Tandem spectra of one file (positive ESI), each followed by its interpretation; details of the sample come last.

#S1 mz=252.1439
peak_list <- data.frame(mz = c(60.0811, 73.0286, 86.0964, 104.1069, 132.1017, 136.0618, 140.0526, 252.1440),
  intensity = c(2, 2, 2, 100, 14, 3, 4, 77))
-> Best ion formula, uncertain: C10H22NO6+. Eluted at 0.3 min.
Peak formulas, by exact mass: m/z 104.1069 C5H14NO+ | m/z 132.1017 C6H14NO2+ | m/z 252.1440 C10H22NO6+ (precursor)

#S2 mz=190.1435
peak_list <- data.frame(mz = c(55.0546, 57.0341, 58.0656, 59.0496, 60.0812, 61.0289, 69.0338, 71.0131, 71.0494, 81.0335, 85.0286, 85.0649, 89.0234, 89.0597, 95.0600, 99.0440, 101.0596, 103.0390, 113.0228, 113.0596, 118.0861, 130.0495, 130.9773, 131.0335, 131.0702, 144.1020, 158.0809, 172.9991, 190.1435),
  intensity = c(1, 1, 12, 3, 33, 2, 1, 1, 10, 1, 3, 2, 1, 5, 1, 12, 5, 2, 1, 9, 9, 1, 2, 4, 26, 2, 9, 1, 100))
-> Ion formula C9H20NO3+; adduct and structure open. Eluted at 0.3 min.
Peak formulas, by exact mass: m/z 58.0656 C3H8N+ | m/z 59.0496 C3H7O+ | m/z 60.0812 C3H10N+ | m/z 61.0289 C2H5O2+ | m/z 71.0494 C4H7O+ | m/z 85.0286 C4H5O2+ | m/z 85.0649 C5H9O+ | m/z 89.0597 C4H9O2+ | m/z 99.0440 C5H7O2+ (loss of C4H13NO) | m/z 101.0596 C5H9O2+ (loss of C4H11NO) | m/z 103.0390 C4H7O3+ (loss of C5H13N) | m/z 113.0596 C6H9O2+ (loss of C3H11NO) | m/z 118.0861 C5H12NO2+ (loss of C4H8O) | m/z 131.0702 C6H11O3+ (loss of C3H9N) | m/z 144.1020 C7H14NO2+ (loss of C2H6O) | m/z 190.1435 C9H20NO3+ (precursor)
Chance of each structure for C9H20NO3 [M]+: 0.09 COC(=O)CCC(O)C[N+](C)(C)C (in silico) | 0.06 COC(=O)CC(O)CC[N+](C)(C)C (in silico) | 0.85 not listed

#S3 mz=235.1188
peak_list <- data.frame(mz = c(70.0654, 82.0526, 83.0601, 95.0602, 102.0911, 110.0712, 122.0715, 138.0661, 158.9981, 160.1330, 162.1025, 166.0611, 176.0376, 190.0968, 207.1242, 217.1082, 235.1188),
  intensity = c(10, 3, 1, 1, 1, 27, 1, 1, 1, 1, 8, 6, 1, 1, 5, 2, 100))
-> C11H14N4O2, seen as [M+H]+. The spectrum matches Cyclo(his-pro), O=C1NC(Cc2cnc[nH]2)C(=O)N2CCCC12 (MSI level 2). Eluted at 0.3 min.
Peak formulas, by exact mass: m/z 70.0654 C4H8N+ | m/z 110.0712 C5H8N3+ | m/z 138.0661 C6H8N3O+ (loss of C5H7NO) | m/z 162.1025 C9H12N3+ (loss of C2H3NO2) | m/z 166.0611 C7H8N3O2+ (loss of C4H7N) | m/z 190.0968 C10H12N3O+ (loss of CH3NO) | m/z 207.1242 C10H15N4O+ (loss of CO) | m/z 217.1082 C11H13N4O+ (loss of H2O) | m/z 235.1188 C11H15N4O2+ (precursor)

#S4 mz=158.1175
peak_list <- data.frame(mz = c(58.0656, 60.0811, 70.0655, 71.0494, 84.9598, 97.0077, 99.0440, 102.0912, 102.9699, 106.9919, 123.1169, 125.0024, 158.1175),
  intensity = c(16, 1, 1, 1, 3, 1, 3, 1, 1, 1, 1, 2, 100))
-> Ion formula C8H16NO2+; adduct and structure open. Eluted at 0.3 min.
Peak formulas, by exact mass: m/z 58.0656 C3H8N+ | m/z 60.0811 C3H10N+ (loss of C5H6O2) | m/z 71.0494 C4H7O+ (loss of C4H9NO) | m/z 99.0440 C5H7O2+ (loss of C3H9N) | m/z 158.1175 C8H16NO2+ (precursor)
Chance of each structure for C8H15NO2 [M+H]+: 0.06 N-(3-hydroxypropyl)-3-methylbut-2-enamide, CC(C)=CC(=O)NCCCO | 0.04 N-(3-hydroxypropyl)-2-methylbut-2-enamide, CC=C(C)C(=O)NCCCO | 0.90 not listed

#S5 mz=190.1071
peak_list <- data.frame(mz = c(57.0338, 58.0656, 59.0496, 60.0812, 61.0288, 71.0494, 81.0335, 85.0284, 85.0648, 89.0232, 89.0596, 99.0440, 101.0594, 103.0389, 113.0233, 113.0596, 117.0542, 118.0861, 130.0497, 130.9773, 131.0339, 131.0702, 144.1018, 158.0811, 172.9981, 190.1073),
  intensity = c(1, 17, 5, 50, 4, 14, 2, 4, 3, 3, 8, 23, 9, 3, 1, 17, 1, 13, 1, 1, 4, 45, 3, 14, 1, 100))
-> Ion formula C8H16NO4+; adduct and structure open. Eluted at 0.4 min.
Peak formulas, by exact mass: m/z 58.0656 C3H8N+ | m/z 59.0496 C3H7O+ | m/z 60.0812 C3H10N+ | m/z 61.0288 C2H5O2+ | m/z 71.0494 C4H7O+ | m/z 81.0335 C5H5O+ | m/z 85.0284 C4H5O2+ | m/z 85.0648 C5H9O+ | m/z 89.0232 C3H5O3+ | m/z 89.0596 C4H9O2+ | m/z 99.0440 C5H7O2+ (loss of C3H9NO2) | m/z 101.0594 C5H9O2+ (loss of C3H7NO2) | m/z 103.0389 C4H7O3+ (loss of C4H9NO) | m/z 113.0596 C6H9O2+ (loss of C2H7NO2) | m/z 118.0861 C5H12NO2+ (loss of C3H4O2) | m/z 131.0339 C5H7O4+ (loss of C3H9N) | m/z 131.0702 C6H11O3+ (loss of C2H5NO) | m/z 144.1018 C7H14NO2+ (loss of CH2O2) | m/z 158.0811 C7H12NO3+ (loss of CH4O) | m/z 190.1073 C8H16NO4+ (precursor)

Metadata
MS platform: Q Exactive
This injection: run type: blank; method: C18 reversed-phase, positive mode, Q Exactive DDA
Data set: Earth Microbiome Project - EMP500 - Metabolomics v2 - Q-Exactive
